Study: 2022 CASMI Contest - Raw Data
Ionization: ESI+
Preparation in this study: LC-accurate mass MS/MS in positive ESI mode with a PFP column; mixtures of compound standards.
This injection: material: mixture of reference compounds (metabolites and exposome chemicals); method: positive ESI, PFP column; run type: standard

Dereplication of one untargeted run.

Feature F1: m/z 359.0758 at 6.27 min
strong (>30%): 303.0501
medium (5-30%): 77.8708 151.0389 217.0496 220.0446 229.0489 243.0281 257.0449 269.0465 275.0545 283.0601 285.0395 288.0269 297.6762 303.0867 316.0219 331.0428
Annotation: Likely formula C18H14O8 ([M+H]+, ion C18H15O8+).
Peaks:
151.0389 = C8H7O3+
217.0496 = C12H9O4+
229.0489 = C13H9O4+
243.0281 = C13H7O5+
257.0449 = C14H9O5+
275.0545 = C14H11O6+
283.0601 = C16H11O5+
285.0395 = C15H9O6+
288.0269 = C14H8O7+•
303.0501 = C15H11O7+
303.0867 = C16H15O6+

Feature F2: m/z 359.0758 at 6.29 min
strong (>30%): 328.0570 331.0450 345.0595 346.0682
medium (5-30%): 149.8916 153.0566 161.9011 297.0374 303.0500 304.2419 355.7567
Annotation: Best ion formula, uncertain: C18H15O8+.
Peaks:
303.0500 = C15H11O7+
328.0570 = C17H12O7+•
331.0450 = C16H11O8+
345.0595 = C17H13O8+
346.0682 = C17H14O8+•

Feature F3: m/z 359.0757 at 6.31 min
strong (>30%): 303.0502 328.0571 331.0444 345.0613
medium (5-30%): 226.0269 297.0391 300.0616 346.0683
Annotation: Best ion formula, uncertain: C18H15O8+.
Peaks:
297.0391 = C16H9O6+
303.0502 = C15H11O7+
328.0571 = C17H12O7+•
331.0444 = C16H11O8+
345.0613 = C17H13O8+
346.0683 = C17H14O8+•

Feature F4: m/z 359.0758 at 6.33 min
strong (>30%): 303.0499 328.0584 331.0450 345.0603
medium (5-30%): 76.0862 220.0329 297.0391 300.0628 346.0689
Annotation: Best ion formula, uncertain: C18H15O8+.
Peaks:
297.0391 = C16H9O6+
300.0628 = C16H12O6+•
303.0499 = C15H11O7+
328.0584 = C17H12O7+•
331.0450 = C16H11O8+
345.0603 = C17H13O8+
346.0689 = C17H14O8+•

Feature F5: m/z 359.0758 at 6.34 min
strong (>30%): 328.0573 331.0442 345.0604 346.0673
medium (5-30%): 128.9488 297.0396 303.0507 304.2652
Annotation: Best ion formula, uncertain: C18H15O8+.
Peaks:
297.0396 = C16H9O6+
303.0507 = C15H11O7+
328.0573 = C17H12O7+•
331.0442 = C16H11O8+
345.0604 = C17H13O8+
346.0673 = C17H14O8+•

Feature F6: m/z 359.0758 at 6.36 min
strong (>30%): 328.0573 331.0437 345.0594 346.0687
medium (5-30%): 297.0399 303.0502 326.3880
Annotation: Best ion formula, uncertain: C18H15O8+.
Peaks:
297.0399 = C16H9O6+
303.0502 = C15H11O7+
328.0573 = C17H12O7+•
331.0437 = C16H11O8+
345.0594 = C17H13O8+
346.0687 = C17H14O8+•
